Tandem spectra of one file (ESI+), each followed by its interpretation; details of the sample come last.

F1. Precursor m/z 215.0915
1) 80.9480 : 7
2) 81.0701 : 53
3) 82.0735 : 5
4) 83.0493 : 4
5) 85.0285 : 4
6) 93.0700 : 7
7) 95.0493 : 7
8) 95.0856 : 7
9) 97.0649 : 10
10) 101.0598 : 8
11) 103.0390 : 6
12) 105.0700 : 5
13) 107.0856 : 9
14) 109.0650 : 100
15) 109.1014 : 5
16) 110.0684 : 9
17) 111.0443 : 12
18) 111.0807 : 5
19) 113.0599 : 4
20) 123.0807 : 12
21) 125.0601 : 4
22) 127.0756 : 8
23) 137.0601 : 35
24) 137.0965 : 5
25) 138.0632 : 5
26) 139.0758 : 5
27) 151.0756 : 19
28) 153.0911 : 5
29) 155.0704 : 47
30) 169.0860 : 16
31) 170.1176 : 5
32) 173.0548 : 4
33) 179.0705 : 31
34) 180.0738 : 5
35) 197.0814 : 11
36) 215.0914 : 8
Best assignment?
Ion formula C10H15O5+; adduct and structure open. Retention 99 s.
Peak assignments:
81.0701 C6H9+
83.0493 C5H7O+
85.0285 C4H5O2+
93.0700 C7H9+
95.0493 C6H7O+
95.0856 C7H11+
97.0649 C6H9O+
101.0598 C5H9O2+
103.0390 C4H7O3+
105.0700 C8H9+
107.0856 C8H11+
109.0650 C7H9O+
109.1014 C8H13+
111.0443 C6H7O2+
111.0807 C7H11O+
113.0599 C6H9O2+
125.0601 C7H9O2+
127.0756 C7H11O2+
137.0601 C8H9O2+
139.0758 C8H11O2+
151.0756 C9H11O2+
153.0911 C9H13O2+
155.0704 C8H11O3+
169.0860 C9H13O3+
179.0705 C10H11O3+
197.0814 C10H13O4+
215.0914 precursor

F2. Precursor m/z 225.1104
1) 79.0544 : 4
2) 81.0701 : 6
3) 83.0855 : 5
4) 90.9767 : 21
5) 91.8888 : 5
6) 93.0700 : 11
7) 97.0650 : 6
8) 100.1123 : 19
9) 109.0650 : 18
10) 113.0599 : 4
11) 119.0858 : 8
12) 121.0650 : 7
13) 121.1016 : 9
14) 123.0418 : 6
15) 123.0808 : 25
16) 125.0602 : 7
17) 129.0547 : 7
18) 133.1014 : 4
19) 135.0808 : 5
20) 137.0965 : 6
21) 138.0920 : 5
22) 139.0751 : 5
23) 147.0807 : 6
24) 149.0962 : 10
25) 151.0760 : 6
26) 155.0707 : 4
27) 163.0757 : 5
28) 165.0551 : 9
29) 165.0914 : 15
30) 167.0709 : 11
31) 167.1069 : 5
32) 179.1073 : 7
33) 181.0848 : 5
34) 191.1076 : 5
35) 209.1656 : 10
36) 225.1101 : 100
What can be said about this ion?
Likely formula C10H18O4 ([M+Na]+, ion C10H18NaO4+). This ion alone may not settle the call. Retention 107 s.
Peak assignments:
79.0544 C6H7+
81.0701 C6H9+
83.0855 C6H11+
93.0700 C7H9+
97.0650 C6H9O+
109.0650 C7H9O+
113.0599 C6H9O2+
119.0858 C9H11+
121.0650 C8H9O+
123.0418 C5H8NaO2+
125.0602 C7H9O2+
129.0547 C6H9O3+
133.1014 C10H13+
135.0808 C9H11O+
139.0751 C8H11O2+
147.0807 C10H11O+
149.0962 C10H13O+
151.0760 C9H11O2+
155.0707 C8H11O3+
165.0914 C10H13O2+
167.1069 C10H15O2+
181.0848 C8H14NaO3+
225.1101 precursor

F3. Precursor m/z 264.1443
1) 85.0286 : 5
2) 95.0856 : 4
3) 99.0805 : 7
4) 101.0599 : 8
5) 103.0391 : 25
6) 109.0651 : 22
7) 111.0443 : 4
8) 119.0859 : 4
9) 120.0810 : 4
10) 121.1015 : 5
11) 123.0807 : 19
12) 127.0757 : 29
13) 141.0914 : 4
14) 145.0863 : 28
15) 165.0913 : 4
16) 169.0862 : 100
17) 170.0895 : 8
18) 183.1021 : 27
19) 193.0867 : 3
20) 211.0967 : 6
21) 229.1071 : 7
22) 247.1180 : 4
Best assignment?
Ion formula C11H22NO6+; adduct and structure open. Retention 100 s.
Peak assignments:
85.0286 C4H5O2+
99.0805 C6H11O+
101.0599 C5H9O2+
103.0391 C4H7O3+
109.0651 C7H9O+
119.0859 C9H11+
127.0757 C7H11O2+
145.0863 C7H13O3+
169.0862 C9H13O3+
183.1021 C10H15O3+
211.0967 C11H15O4+
229.1071 C11H17O5+
247.1180 C11H19O6+

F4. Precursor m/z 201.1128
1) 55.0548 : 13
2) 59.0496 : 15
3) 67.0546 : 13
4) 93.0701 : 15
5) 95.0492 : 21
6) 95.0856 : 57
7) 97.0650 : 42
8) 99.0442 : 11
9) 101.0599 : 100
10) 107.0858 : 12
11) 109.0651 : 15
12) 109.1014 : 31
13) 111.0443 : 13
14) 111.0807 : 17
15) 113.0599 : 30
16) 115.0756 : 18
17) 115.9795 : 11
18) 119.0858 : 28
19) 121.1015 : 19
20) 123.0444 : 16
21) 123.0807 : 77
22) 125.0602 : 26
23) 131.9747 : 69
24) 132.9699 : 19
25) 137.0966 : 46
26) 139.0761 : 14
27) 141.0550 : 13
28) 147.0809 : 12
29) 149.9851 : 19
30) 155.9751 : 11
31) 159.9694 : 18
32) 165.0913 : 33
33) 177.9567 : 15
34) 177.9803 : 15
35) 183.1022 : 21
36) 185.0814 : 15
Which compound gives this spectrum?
Ion formula C10H17O4+; adduct and structure open. Retention 92 s.
Peak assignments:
55.0548 C4H7+
59.0496 C3H7O+
67.0546 C5H7+
93.0701 C7H9+
95.0492 C6H7O+
95.0856 C7H11+
97.0650 C6H9O+
99.0442 C5H7O2+
101.0599 C5H9O2+
107.0858 C8H11+
109.0651 C7H9O+
109.1014 C8H13+
111.0443 C6H7O2+
111.0807 C7H11O+
113.0599 C6H9O2+
115.0756 C6H11O2+
119.0858 C9H11+
123.0444 C7H7O2+
125.0602 C7H9O2+
139.0761 C8H11O2+
141.0550 C7H9O3+
147.0809 C10H11O+
165.0913 C10H13O2+
183.1022 C10H15O3+
185.0814 C9H13O4+

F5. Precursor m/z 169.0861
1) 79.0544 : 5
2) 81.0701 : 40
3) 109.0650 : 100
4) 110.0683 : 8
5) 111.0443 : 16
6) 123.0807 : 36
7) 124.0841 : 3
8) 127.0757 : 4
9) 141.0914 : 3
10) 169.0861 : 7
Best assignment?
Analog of 4-hydroxy-3-methylbenzoic acid (Cc1cc(C(=O)O)ccc1O); mass difference +16.0313, +CH4. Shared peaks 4, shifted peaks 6. Likely C9H12O3, observed as [M+H]+. Treat the relationship as a lead only. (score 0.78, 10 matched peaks) Co-elutes with F1, which gives this ion as a fragment: possibly formed in the source. Retention 101 s.
Peak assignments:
79.0544 C6H7+
81.0701 C6H9+
109.0650 C7H9O+
111.0443 C6H7O2+
127.0757 C7H11O2+
141.0914 C8H13O2+
169.0861 precursor

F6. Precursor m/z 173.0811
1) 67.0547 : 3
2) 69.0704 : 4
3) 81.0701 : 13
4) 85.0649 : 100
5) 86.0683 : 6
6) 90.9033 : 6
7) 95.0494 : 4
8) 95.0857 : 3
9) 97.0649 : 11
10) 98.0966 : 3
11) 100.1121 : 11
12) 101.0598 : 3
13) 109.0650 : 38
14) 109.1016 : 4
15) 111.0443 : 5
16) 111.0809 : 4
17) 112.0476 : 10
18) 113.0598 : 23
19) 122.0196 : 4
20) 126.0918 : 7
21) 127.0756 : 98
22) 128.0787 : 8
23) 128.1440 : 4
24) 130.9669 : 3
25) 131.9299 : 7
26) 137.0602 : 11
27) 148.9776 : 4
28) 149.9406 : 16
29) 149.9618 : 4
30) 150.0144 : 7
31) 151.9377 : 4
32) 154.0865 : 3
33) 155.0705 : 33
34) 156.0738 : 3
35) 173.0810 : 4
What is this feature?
Ion formula C8H13O4+; adduct and structure open. Retention 97 s.
Peak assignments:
69.0704 C5H9+
81.0701 C6H9+
85.0649 C5H9O+
95.0494 C6H7O+
97.0649 C6H9O+
109.0650 C7H9O+
111.0443 C6H7O2+
113.0598 C6H9O2+
127.0756 C7H11O2+
137.0602 C8H9O2+
155.0705 C8H11O3+
173.0810 precursor

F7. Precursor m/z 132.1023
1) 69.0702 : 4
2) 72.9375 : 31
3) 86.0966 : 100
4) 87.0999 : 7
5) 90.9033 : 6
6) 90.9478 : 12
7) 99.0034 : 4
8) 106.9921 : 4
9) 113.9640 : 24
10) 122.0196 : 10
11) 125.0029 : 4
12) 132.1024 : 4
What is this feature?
Likely formula C6H13NO2 ([M+H]+, ion C6H14NO2+). Class: Carboxylic acids and derivatives. Retention 104 s.
Chance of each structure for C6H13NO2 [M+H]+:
Leucine, CC(C)CC(N)C(=O)O 0.29
Isoleucine, CCC(C)C(N)C(=O)O 0.12
Norleucine, CCCCC(N)C(=O)O 0.05
other 0.54
Peak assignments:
86.0966 C5H12N+
132.1024 precursor

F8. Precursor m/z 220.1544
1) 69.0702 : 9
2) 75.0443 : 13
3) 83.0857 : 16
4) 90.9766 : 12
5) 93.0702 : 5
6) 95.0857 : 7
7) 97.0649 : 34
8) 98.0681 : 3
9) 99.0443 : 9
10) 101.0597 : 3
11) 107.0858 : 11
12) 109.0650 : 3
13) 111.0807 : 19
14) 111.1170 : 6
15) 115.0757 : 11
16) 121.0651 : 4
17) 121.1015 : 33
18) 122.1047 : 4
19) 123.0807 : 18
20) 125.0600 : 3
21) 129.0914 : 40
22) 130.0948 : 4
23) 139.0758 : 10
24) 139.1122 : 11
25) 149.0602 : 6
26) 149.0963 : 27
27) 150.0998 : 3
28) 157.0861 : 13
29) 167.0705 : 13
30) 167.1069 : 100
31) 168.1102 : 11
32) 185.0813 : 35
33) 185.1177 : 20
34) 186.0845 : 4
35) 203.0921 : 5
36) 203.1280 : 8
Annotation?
Likely formula C10H18O4 ([M+NH4]+, ion C10H22NO4+). Retention 94 s.
Peak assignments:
69.0702 C5H9+
75.0443 C3H7O2+
83.0857 C6H11+
93.0702 C7H9+
95.0857 C7H11+
97.0649 C6H9O+
99.0443 C5H7O2+
107.0858 C8H11+
111.0807 C7H11O+
111.1170 C8H15+
115.0757 C6H11O2+
121.0651 C8H9O+
129.0914 C7H13O2+
139.0758 C8H11O2+
139.1122 C9H15O+
149.0963 C10H13O+
157.0861 C8H13O3+
167.1069 C10H15O2+
185.1177 C10H17O3+
203.1280 C10H19O4+

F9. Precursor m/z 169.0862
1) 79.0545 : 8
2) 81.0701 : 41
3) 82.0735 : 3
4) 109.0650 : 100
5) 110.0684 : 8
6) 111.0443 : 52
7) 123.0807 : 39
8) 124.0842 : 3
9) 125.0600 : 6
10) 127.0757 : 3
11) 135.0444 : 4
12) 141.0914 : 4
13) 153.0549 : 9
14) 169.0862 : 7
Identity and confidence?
Ion formula C9H13O3+; adduct and structure open. Retention 90 s.
Peak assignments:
79.0545 C6H7+
81.0701 C6H9+
109.0650 C7H9O+
111.0443 C6H7O2+
125.0600 C7H9O2+
135.0444 C8H7O2+
153.0549 C8H9O3+
169.0862 precursor

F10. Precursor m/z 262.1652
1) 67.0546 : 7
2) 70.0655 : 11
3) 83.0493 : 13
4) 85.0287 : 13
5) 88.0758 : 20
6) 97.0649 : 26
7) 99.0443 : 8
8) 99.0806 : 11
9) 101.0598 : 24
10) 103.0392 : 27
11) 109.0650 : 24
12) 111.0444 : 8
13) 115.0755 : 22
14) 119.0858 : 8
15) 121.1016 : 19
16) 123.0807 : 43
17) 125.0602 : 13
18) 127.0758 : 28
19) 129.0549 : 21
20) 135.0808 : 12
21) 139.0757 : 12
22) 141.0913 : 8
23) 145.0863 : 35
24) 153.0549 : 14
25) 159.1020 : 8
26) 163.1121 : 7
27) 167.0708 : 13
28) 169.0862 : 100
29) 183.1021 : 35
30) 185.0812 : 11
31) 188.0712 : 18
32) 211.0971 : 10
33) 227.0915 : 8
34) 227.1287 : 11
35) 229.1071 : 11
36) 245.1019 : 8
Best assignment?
Likely formula C12H20O5 ([M+NH4]+, ion C12H24NO5+). Retention 111 s.
Peak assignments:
67.0546 C5H7+
83.0493 C5H7O+
85.0287 C4H5O2+
97.0649 C6H9O+
99.0443 C5H7O2+
99.0806 C6H11O+
101.0598 C5H9O2+
103.0392 C4H7O3+
109.0650 C7H9O+
111.0444 C6H7O2+
115.0755 C6H11O2+
119.0858 C9H11+
125.0602 C7H9O2+
127.0758 C7H11O2+
129.0549 C6H9O3+
135.0808 C9H11O+
139.0757 C8H11O2+
141.0913 C8H13O2+
145.0863 C7H13O3+
159.1020 C8H15O3+
163.1121 C11H15O+
167.0708 C9H11O3+
169.0862 C9H13O3+
183.1021 C10H15O3+
185.0812 C9H13O4+
227.1287 C12H19O4+

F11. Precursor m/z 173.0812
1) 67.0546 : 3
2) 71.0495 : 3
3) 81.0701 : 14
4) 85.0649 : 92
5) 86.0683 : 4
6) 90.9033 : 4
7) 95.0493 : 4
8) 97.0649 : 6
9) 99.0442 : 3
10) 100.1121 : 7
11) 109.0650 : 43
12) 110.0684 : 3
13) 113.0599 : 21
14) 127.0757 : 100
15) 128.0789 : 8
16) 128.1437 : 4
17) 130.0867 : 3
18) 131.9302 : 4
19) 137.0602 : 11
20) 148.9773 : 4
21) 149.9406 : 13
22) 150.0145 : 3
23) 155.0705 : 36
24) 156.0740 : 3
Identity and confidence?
Ion formula C8H13O4+; adduct and structure open. Retention 108 s.
Peak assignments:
81.0701 C6H9+
85.0649 C5H9O+
97.0649 C6H9O+
109.0650 C7H9O+
113.0599 C6H9O2+
127.0757 C7H11O2+
137.0602 C8H9O2+
155.0705 C8H11O3+

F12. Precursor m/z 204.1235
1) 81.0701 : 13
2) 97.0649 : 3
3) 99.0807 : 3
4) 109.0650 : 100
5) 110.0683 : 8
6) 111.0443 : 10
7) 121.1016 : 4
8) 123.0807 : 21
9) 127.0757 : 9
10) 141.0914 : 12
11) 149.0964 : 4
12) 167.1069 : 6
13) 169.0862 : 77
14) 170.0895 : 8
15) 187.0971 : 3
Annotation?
Likely formula C9H14O4 ([M+NH4]+, ion C9H18NO4+). Retention 106 s.
Chance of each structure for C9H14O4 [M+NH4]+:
3-(2,2-dimethyl-5-oxooxolan-3-yl)propanoic acid, CC1(C)OC(=O)CC1CCC(=O)O 0.06
3-hydroxy-5,5-dimethyl-3-(2-oxopropyl)oxolan-2-one, CC(=O)CC1(O)CC(C)(C)OC1=O 0.04
other 0.90
Peak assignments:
81.0701 C6H9+
109.0650 C7H9O+
111.0443 C6H7O2+
127.0757 C7H11O2+
141.0914 C8H13O2+
169.0862 C9H13O3+

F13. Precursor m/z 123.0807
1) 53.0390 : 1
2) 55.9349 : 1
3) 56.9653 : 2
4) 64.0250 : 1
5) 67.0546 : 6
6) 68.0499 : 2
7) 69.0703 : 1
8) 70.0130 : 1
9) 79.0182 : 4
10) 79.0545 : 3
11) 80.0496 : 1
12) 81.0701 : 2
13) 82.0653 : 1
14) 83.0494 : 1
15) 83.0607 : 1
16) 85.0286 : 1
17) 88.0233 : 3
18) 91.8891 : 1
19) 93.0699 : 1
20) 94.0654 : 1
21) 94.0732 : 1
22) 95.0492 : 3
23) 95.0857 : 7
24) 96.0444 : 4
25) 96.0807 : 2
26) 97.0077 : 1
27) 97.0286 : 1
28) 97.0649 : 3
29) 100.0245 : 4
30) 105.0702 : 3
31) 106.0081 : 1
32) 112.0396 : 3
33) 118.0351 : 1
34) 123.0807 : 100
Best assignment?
Ion formula C8H11O+; adduct and structure open. Retention 92 s.
Peak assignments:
53.0390 C4H5+
67.0546 C5H7+
69.0703 C5H9+
79.0182 C5H3O+
79.0545 C6H7+
81.0701 C6H9+
83.0494 C5H7O+
93.0699 C7H9+
95.0492 C6H7O+
95.0857 C7H11+
97.0649 C6H9O+
105.0702 C8H9+

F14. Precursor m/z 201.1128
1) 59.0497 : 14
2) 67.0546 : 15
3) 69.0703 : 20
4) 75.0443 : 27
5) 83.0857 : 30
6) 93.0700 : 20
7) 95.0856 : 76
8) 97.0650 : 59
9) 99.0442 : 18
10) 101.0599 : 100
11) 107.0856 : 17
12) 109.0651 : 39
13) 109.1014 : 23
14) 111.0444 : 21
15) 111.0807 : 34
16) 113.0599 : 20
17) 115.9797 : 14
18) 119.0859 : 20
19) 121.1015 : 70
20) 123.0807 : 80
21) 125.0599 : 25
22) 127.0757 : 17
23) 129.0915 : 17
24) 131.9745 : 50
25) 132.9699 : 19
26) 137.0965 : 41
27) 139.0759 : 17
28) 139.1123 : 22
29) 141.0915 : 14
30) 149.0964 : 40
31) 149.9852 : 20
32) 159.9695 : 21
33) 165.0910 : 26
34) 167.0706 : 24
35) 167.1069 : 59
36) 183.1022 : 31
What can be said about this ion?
Ion formula C10H17O4+; adduct and structure open. Retention 103 s.
Peak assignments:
59.0497 C3H7O+
67.0546 C5H7+
69.0703 C5H9+
75.0443 C3H7O2+
83.0857 C6H11+
93.0700 C7H9+
95.0856 C7H11+
97.0650 C6H9O+
99.0442 C5H7O2+
101.0599 C5H9O2+
107.0856 C8H11+
109.0651 C7H9O+
109.1014 C8H13+
111.0444 C6H7O2+
111.0807 C7H11O+
113.0599 C6H9O2+
119.0859 C9H11+
125.0599 C7H9O2+
127.0757 C7H11O2+
129.0915 C7H13O2+
139.0759 C8H11O2+
139.1123 C9H15O+
141.0915 C8H13O2+
165.0910 C10H13O2+
167.0706 C9H11O3+
183.1022 C10H15O3+

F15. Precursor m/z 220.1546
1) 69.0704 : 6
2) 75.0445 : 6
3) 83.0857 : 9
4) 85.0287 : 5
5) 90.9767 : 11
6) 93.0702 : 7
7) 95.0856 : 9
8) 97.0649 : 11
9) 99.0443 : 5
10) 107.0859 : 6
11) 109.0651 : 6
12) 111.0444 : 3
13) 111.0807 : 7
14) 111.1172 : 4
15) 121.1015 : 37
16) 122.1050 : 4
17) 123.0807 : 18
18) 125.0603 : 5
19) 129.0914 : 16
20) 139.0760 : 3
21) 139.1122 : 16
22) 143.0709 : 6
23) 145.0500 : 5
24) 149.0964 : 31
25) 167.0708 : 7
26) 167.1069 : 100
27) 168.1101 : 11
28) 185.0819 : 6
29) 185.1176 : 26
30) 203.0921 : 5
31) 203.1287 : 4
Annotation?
Likely formula C10H18O4 ([M+NH4]+, ion C10H22NO4+). Retention 104 s.
Peak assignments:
69.0704 C5H9+
75.0445 C3H7O2+
83.0857 C6H11+
85.0287 C4H5O2+
93.0702 C7H9+
95.0856 C7H11+
97.0649 C6H9O+
99.0443 C5H7O2+
107.0859 C8H11+
109.0651 C7H9O+
111.0807 C7H11O+
111.1172 C8H15+
125.0603 C7H9O2+
129.0914 C7H13O2+
139.1122 C9H15O+
143.0709 C7H11O3+
149.0964 C10H13O+
167.1069 C10H15O2+
185.1176 C10H17O3+
203.1287 C10H19O4+

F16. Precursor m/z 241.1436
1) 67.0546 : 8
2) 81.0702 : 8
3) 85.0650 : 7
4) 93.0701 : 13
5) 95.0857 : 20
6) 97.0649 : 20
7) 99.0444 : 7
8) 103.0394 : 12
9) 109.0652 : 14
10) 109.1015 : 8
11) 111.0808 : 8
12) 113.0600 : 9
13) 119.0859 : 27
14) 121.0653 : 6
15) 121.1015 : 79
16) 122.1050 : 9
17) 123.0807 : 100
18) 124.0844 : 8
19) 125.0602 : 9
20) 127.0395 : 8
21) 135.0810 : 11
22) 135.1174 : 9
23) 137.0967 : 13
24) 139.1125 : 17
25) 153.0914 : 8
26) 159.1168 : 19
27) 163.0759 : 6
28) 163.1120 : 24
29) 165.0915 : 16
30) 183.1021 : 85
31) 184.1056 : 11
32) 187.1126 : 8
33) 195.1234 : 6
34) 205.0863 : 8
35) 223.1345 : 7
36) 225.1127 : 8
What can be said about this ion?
Likely formula C13H20O4 ([M+H]+, ion C13H21O4+). Retention 108 s.
Peak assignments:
67.0546 C5H7+
81.0702 C6H9+
85.0650 C5H9O+
93.0701 C7H9+
95.0857 C7H11+
97.0649 C6H9O+
99.0444 C5H7O2+
103.0394 C4H7O3+
109.0652 C7H9O+
109.1015 C8H13+
111.0808 C7H11O+
113.0600 C6H9O2+
119.0859 C9H11+
121.0653 C8H9O+
125.0602 C7H9O2+
127.0395 C6H7O3+
135.0810 C9H11O+
135.1174 C10H15+
139.1125 C9H15O+
153.0914 C9H13O2+
159.1168 C12H15+
163.0759 C10H11O2+
163.1120 C11H15O+
165.0915 C10H13O2+
183.1021 C10H15O3+
187.1126 C13H15O+
225.1127 C12H17O4+

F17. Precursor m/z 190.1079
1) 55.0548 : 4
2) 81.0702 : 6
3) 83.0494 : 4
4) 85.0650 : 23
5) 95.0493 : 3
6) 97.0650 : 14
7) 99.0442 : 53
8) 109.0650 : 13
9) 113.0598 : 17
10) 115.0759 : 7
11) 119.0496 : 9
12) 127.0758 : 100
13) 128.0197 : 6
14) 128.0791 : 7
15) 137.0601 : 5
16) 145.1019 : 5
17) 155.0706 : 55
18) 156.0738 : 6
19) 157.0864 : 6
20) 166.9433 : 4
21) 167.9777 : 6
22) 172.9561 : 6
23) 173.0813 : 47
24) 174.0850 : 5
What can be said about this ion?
Ion formula C8H16NO4+; adduct and structure open. Retention 109 s.
Peak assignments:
55.0548 C4H7+
81.0702 C6H9+
85.0650 C5H9O+
97.0650 C6H9O+
99.0442 C5H7O2+
109.0650 C7H9O+
113.0598 C6H9O2+
115.0759 C6H11O2+
119.0496 C8H7O+
127.0758 C7H11O2+
137.0601 C8H9O2+
155.0706 C8H11O3+
173.0813 C8H13O4+

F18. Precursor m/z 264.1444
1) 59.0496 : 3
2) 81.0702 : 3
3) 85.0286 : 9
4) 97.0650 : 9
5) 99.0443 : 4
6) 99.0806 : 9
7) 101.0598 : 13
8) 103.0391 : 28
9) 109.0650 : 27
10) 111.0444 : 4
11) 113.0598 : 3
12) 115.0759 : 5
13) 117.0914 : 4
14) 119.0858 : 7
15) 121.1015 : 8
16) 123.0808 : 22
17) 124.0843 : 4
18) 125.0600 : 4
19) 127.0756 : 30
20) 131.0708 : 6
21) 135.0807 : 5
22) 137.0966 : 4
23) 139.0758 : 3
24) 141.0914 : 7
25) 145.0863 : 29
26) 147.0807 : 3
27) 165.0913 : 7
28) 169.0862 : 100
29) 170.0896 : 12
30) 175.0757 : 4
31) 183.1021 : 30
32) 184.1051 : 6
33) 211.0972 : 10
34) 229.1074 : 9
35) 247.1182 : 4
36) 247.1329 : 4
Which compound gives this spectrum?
Ion formula C11H22NO6+; adduct and structure open. Retention 111 s.
Peak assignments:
85.0286 C4H5O2+
97.0650 C6H9O+
99.0806 C6H11O+
101.0598 C5H9O2+
103.0391 C4H7O3+
109.0650 C7H9O+
115.0759 C6H11O2+
117.0914 C6H13O2+
119.0858 C9H11+
125.0600 C7H9O2+
127.0756 C7H11O2+
131.0708 C6H11O3+
135.0807 C9H11O+
141.0914 C8H13O2+
145.0863 C7H13O3+
165.0913 C10H13O2+
169.0862 C9H13O3+
183.1021 C10H15O3+
211.0972 C11H15O4+
229.1074 C11H17O5+
247.1182 C11H19O6+

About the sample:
Organism or sample type: Mus musculus
Acquired on: Q Exactive
Study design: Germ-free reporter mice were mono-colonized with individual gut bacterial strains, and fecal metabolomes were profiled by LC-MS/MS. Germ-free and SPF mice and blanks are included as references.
This injection: treatment: mono-colonized with Bacteroides massiliensis; material: feces
Project: Mono-Colonized GF Reporter Mice
Keywords: Germ-free, Mouse
Accession: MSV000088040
